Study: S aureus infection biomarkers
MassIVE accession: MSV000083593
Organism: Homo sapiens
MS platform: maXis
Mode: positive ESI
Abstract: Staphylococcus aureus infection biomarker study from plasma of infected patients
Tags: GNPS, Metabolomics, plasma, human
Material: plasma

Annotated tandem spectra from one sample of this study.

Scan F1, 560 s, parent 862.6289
184.074	16
252.270	10	C17H34N+
256.265	3	C16H34NO+
264.270	100	C18H34N+
265.274	16
266.278	3
282.281	15	C18H36NO+
283.285	2
502.501	6	C34H64NO+
503.505	6
504.517	2	C34H66NO+
520.508	29	C34H66NO2+
521.512	12
603.534	3
844.620	5	C46H86NO12+ (loss of H2O)
Annotation?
[M+H]+ of Hex2Cer 18:1;O2/16:0, C46H87NO13; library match, given at the level the spectrum supports. Class: dihexosylceramide.

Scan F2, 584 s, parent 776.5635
107.088	2
109.103	2
131.086	2
146.983	39
184.074	100	C5H15NO4P+
185.076	9
186.077	2
294.317	5	C20H40N+
307.300	3
385.275	32	C25H37O3+
386.281	9
392.294	3
575.505	16	C37H67O4+
597.487	29
721.484	21
Best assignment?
The ion is C45H79NO7P+. Likely class: Glycerophospholipids. Estimated probability 0.94.

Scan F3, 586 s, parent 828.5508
109.104	5
119.086	5	C9H11+
146.981	74	C2H5NaO4P+
164.994	5
184.074	100
185.080	4	C9H13O4+
513.235	5	C27H39NaO6P+
623.503	10
627.537	11
645.490	56
646.487	21
647.514	8
649.513	36
769.476	32	C43H71NaO8P+ (loss of C3H9N)
770.481	13
773.429	6
773.509	24
828.554	16	precursor
Which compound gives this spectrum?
The ion is C46H80NNaO8P+. Likely class: Glycerophospholipids. Estimated probability 0.98.

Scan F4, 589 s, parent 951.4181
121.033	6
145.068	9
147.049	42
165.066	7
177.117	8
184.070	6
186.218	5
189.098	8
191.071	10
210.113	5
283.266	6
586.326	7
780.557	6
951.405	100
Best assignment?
No confident match or formula.

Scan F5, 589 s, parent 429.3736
109.101	6	C8H13+
137.097	8	C9H13O+
149.097	11
151.075	6	C9H11O2+
163.112	19	C11H15O+
165.092	100	C10H13O2+
166.094	14
175.111	9	C12H15O+
177.092	20	C11H13O2+
177.128	8	C12H17O+
179.109	4
187.110	6
189.130	5
191.107	20	C12H15O2+
192.108	4
205.123	23	C13H17O2+
219.138	14	C14H19O2+
429.374	10	precursor
Identity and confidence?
The ion is C29H49O2+. Likely class: Prenol lipids. Estimated probability 0.99.

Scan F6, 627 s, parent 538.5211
236.237	5	C16H30N+
252.269	15	C17H34N+
264.268	100	C18H34N+
265.272	21
281.296	2
282.243	3
282.278	25	C18H36NO+
283.283	5
Which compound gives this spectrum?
Cer 18:1;O2/16:0, C34H67NO3, [M+H]+; ceramide by its class-specific fragments. Double-bond positions are not determined.

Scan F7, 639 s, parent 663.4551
136.061	2
307.109	3
383.148	8
439.203	44	C26H32O4P+
440.205	11
495.265	100	C30H40O4P+ (loss of C12H24)
496.272	26	C30H41O4P+•
497.275	5
551.331	54	C34H48O4P+ (loss of C8H16)
552.336	18
553.333	6
607.393	25	C38H56O4P+ (loss of C4H8)
608.398	11
661.500	3
Best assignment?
Tris(2,4-di-tert-butylphenyl)phosphate, C42H63O4P, [M+H]+, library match (level 2). SMILES CC(C)(C)c1ccc(OP(=O)(Oc2ccc(C(C)(C)C)cc2C(C)(C)C)Oc2ccc(C(C)(C)C)cc2C(C)(C)C)c(C(C)(C)C)c1 No standard was run, so an isomer is possible. Compound class: Organic acids and derivatives > Organic phosphoric acids and derivatives.

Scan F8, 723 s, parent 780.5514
86.096	7	C5H12N+
95.084	5
124.999	4
146.982	100	C2H5NaO4P+
164.994	3
184.073	46
465.234	5
575.499	25
576.508	10
577.519	7
597.484	64
598.487	22
599.499	14
600.510	4
721.478	42	C39H71NaO8P+ (loss of C3H9N)
722.477	15	C38H70NNaO8P+ (loss of C4H10)
723.492	9	C39H73NaO8P+ (loss of C3H7N)
780.551	46	precursor
Identity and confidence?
Ion C42H80NNaO8P+, likely [M+Na]+ of C42H80NO8P; structure open. Likely class: Glycerophospholipids. Estimated probability 0.94.
